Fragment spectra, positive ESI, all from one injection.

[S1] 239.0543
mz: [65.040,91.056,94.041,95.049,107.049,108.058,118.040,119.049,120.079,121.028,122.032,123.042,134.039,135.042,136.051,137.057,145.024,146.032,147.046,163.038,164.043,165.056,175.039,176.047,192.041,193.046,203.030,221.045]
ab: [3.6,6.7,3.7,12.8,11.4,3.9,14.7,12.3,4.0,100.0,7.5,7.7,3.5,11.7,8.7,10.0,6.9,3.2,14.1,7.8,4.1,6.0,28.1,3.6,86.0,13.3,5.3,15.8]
annotation: [null,null,null,"C6H7O+ (C5H4O5 lost)","C7H7O+ (C4H4O5 lost)",null,null,"C8H7O+ (C3H4O5 lost)",null,"C7H5O2+ (C4H6O4 lost)",null,"C7H7O2+ (C4H4O4 lost)",null,"C8H7O2+ (C3H4O4 lost)",null,null,null,null,null,"C9H7O3+ (C2H4O3 lost)",null,null,"C10H7O3+ (CH2O2 + H2O lost)",null,null,null,null,"C11H9O5+ (H2O lost)"]
Annotation: C11H11O6+; most likely C11H10O6 as [M+H]+. No structure assigned. Confidence 0.99. Retention time: 150 s.

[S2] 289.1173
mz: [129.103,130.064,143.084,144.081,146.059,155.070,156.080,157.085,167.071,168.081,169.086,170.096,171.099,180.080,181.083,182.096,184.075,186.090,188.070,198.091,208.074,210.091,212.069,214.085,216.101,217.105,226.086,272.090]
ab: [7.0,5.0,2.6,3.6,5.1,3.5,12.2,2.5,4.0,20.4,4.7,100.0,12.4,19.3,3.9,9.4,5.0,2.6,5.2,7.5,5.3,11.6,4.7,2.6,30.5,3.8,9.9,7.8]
annotation: [null,"C9H8N+ (C6H9NO4 lost)",null,null,"C9H8NO+ (C6H9NO3 lost)",null,"C11H10N+ (C4H7NO4 lost)",null,null,"C12H10N+ (C3H7NO4 lost)",null,"C12H12N+ (C3H5NO4 lost)",null,"C13H10N+ (C2H7NO4 lost)",null,"C13H12N+ (C2H5NO4 lost)","C12H10NO+ (C3H7NO3 lost)",null,"C11H10NO2+ (C4H7NO2 lost)","C13H12NO+ (C2H5NO3 lost)","C14H10NO+ (CH7NO3 lost)","C14H12NO+ (CH5NO3 lost)","C13H10NO2+ (C2H7NO2 lost)",null,"C13H14NO2+ (C2H3NO2 lost)",null,"C14H12NO2+ (CH5NO2 lost)","C15H14NO4+ (NH3 lost)"]
Annotation: C15H17N2O4+; most likely C15H16N2O4 as [M+H]+. No structure assigned. Confidence 0.99. Retention time: 161 s.
Possible structures for C15H16N2O4 [M+H]+ (probability): 0.49 O=C(O)CCC1NC(C(=O)O)Cc2c1[nH]c1ccccc21; 0.09 O=C(O)CCC1(C(=O)O)NCCc2c1[nH]c1ccccc21; 0.42 something else

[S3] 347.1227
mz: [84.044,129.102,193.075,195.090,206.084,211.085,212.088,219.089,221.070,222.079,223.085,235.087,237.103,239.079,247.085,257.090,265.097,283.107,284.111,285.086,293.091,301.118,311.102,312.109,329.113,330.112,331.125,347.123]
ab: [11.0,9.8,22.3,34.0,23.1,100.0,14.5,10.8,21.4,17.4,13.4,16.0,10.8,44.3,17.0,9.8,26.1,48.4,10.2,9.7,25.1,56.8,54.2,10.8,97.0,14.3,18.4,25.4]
annotation: ["C4H6NO+","C6H13N2O+","C13H9N2+ (C4H10O6 lost)","C13H11N2+ (C4H8O6 lost)",null,"C13H11N2O+ (C4H8O5 lost)",null,null,"C14H9N2O+ (C3H10O5 lost)",null,"C14H11N2O+ (C3H8O5 lost)","C15H11N2O+ (C2H8O5 lost)","C15H13N2O+ (C2H6O5 lost)","C14H11N2O2+ (C3H8O4 lost)","C16H11N2O+ (CH8O5 lost)","C14H13N2O3+ (C3H6O3 lost)","C16H13N2O2+ (CH6O4 lost)","C16H15N2O3+ (CH2O2 + H2O lost)",null,"C15H13N2O4+ (C2H6O2 lost)","C17H13N2O3+ (3 H2O lost)","C16H17N2O4+ (CH2O2 lost)","C17H15N2O4+ (2 H2O lost)",null,"C17H17N2O5+ (H2O lost)",null,null,"C17H19N2O6+ precursor"]
Annotation: C17H19N2O6+; most likely C17H18N2O6 as [M+H]+. No structure assigned. Confidence 0.98. Retention time: 162 s.
Possible structures for C17H18N2O6 [M+H]+ (probability): 0.14 O=C(O)c1cc2c([nH]c3ccccc32)c(C(O)CC(O)C(O)CO)n1 (in silico); 0.86 something else

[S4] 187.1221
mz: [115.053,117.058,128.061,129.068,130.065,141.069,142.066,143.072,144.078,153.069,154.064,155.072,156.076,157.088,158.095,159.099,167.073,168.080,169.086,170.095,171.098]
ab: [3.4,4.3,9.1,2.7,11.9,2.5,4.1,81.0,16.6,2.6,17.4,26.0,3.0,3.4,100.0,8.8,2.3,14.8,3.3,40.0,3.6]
annotation: [null,null,null,null,"C9H8N+ (C3H7N lost)",null,null,null,null,null,null,null,null,null,"C11H12N+ (CH3N lost)",null,null,null,null,"C12H12N+ (NH3 lost)",null]
Annotation: Ion formula C12H15N2+; adduct and structure open. Confidence 1.00. Retention time: 178 s.

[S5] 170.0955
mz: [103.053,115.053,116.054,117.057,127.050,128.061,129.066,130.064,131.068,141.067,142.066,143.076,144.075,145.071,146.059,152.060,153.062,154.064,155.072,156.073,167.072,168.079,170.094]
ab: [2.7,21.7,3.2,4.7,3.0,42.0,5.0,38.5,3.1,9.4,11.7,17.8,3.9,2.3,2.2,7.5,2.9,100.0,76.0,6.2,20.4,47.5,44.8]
annotation: [null,"C9H7+ (C3H5N lost)",null,null,null,null,null,"C9H8N+ (C3H4 lost)",null,null,"C10H8N+ (C2H4 lost)",null,null,null,null,null,null,"C11H8N+ (CH4 lost)",null,null,null,null,"C12H12N+ precursor"]
Annotation: Ion formula C12H12N+; adduct and structure open. Confidence 1.00. Possibly an in-source product of S4. Retention time: 178 s.

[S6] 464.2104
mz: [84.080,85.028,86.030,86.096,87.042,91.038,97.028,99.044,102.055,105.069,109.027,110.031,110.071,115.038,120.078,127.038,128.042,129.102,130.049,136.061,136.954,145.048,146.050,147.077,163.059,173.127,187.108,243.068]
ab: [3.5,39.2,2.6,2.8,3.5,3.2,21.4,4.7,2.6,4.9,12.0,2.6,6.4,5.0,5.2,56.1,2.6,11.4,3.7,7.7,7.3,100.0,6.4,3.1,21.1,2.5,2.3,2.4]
annotation: [null,"C4H5O2+",null,null,null,null,"C5H5O2+","C5H7O2+",null,"C8H9+","C6H5O2+",null,null,"C5H7O3+",null,"C6H7O3+",null,null,null,null,null,"C6H9O4+",null,null,"C6H11O5+",null,null,null]
Annotation: C20H34NO11+; most likely C20H30O11 as [M+NH4]+. No structure assigned. Confidence 0.95. Retention time: 186 s.
Possible structures for C20H30O11 [M+NH4]+ (probability): 0.13 OCC1OC(OCC2OC(OCCc3ccccc3)C(O)C(O)C2O)C(O)C(O)C1O; 0.07 Phenethyl sophoroside, OCC1OC(OC2C(OCCc3ccccc3)OC(CO)C(O)C2O)C(O)C(O)C1O; 0.80 something else

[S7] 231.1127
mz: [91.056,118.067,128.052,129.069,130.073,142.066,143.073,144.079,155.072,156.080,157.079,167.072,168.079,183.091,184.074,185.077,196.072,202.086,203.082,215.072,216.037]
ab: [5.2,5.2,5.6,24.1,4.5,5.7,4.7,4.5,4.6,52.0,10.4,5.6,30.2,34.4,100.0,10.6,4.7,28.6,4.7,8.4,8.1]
annotation: [null,null,null,"C10H9+ (C3H6N2O2 lost)",null,null,null,"C10H10N+ (C3H5NO2 lost)",null,"C11H10N+ (C2H5NO2 lost)",null,null,"C12H10N+ (CH5NO2 lost)","C12H11N2+ (CH4O2 lost)","C12H10NO+ (CH5NO lost)",null,null,"C12H12NO2+ (CH3N lost)",null,null,null]
Annotation: Ion C13H15N2O2+; neutral C13H14N2O2, RDBE 8; structure open. Retention time: 187 s.

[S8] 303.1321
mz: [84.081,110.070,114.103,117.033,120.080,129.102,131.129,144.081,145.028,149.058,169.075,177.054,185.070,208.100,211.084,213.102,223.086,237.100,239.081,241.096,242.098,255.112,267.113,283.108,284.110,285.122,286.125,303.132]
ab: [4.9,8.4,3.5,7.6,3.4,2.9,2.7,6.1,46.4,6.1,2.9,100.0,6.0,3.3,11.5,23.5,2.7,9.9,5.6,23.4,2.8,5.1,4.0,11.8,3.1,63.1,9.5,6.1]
annotation: ["C5H10N+",null,null,"C8H5O+ (C8H14N2O3 lost)",null,null,null,null,"C9H5O2+ (C7H14N2O2 lost)",null,null,"C10H9O3+ (C6H10N2O lost)","C11H9N2O+ (C5H10O3 lost)",null,"C13H11N2O+ (C3H8O3 lost)","C13H13N2O+ (C3H6O3 lost)",null,"C15H13N2O+ (CH6O3 lost)","C14H11N2O2+ (C2H8O2 lost)","C14H13N2O2+ (C2H6O2 lost)",null,"C15H15N2O2+ (CH4O2 lost)","C16H15N2O2+ (2 H2O lost)",null,null,"C16H17N2O3+ (H2O lost)",null,"C16H19N2O4+ precursor"]
Annotation: Ion formula C16H19N2O4+; adduct and structure open. Confidence 0.94. Retention time: 190 s.

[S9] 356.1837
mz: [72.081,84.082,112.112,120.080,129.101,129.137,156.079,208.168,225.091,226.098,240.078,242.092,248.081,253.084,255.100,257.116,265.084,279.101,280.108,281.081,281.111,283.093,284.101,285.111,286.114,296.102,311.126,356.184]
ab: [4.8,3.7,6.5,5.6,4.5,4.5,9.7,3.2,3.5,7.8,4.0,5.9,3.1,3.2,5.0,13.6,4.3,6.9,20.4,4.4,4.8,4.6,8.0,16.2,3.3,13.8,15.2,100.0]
annotation: ["C4H10N+","C5H10N+","C7H14N+","C8H10N+",null,null,"C11H10N+","C13H22NO+ (C8H4O3 lost)","C15H13O2+ (C6H13NO2 lost)",null,null,null,null,"C16H13O3+ (C5H13NO lost)","C16H15O3+ (C5H11NO lost)","C16H17O3+ (C5H9NO lost)",null,"C18H15O3+ (C3H11NO lost)",null,null,null,"C17H15O4+ (C4H11N lost)",null,"C17H17O4+ (C4H9N lost)",null,null,"C19H19O4+ (C2H7N lost)","C21H26NO4+ precursor"]
Annotation: Ion formula C21H26NO4+; adduct and structure open. Confidence 1.00. Retention time: 200 s.

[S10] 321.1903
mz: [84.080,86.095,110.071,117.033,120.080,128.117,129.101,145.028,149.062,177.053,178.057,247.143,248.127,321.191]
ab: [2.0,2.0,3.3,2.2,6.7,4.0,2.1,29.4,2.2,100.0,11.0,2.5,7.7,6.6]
annotation: [null,null,null,"C8H5O+",null,"C6H14N3+ (C10H11NO3 lost)","C6H13N2O+ (C10H12N2O2 lost)","C9H5O2+ (C7H20N4O lost)",null,"C10H9O3+ (C6H16N4 lost)",null,"C14H19N2O2+ (C2H6N2O lost)","C14H18NO3+ (C2H7N3 lost)","C16H25N4O3+ precursor"]
Annotation: Level 3: related to the [M+H]+ ion of Feruloyl agmatine, COc1cc(C=CC(=O)NCCCCN=C(N)N)ccc1O, with +CH2 (+14.0157 Da). (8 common, 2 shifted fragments) Ion C16H25N4O3+, neutral C16H24N4O3. Treat the relationship as a lead only. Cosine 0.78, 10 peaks. Retention time: 201 s.

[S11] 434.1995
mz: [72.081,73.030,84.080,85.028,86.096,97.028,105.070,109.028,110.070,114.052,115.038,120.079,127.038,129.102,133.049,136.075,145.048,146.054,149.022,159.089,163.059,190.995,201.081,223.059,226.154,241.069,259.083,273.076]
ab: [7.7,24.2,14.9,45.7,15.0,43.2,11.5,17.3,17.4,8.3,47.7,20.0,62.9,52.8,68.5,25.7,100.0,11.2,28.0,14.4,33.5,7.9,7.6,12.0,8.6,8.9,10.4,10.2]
annotation: [null,null,null,"C4H5O2+",null,"C5H5O2+","C8H9+","C6H5O2+",null,null,"C5H7O3+",null,"C6H7O3+",null,"C5H9O4+",null,"C6H9O4+",null,"C8H5O3+",null,"C6H11O5+",null,null,"C11H11O5+",null,"C11H13O6+ (C8H19NO4 lost)",null,null]
Annotation: Ion formula C19H32NO10+; adduct and structure open. Likely class: Organooxygen compounds. Confidence 0.99. Retention time: 204 s.

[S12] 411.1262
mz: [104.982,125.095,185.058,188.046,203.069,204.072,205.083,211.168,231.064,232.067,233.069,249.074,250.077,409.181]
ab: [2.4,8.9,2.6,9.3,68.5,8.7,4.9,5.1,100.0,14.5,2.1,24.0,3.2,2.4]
annotation: [null,"C8H13O+",null,null,"C12H11O3+",null,"C12H13O3+",null,"C13H11O4+ (C6H12O6 lost)",null,null,"C13H13O5+ (C6H10O5 lost)",null,null]
Annotation: C19H23O10+; most likely C19H22O10 as [M+H]+. No structure assigned. Confidence 0.86. Retention time: 214 s.

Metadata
Source given for the study: food metagenome
Acquired on: maXis
Method: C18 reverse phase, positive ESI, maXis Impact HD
Extract: ethanol-water
Material: food
Study: GFOP - Food - Plate1-26;28
Tags: Food, Global FoodOmics, GFOP, Beverage
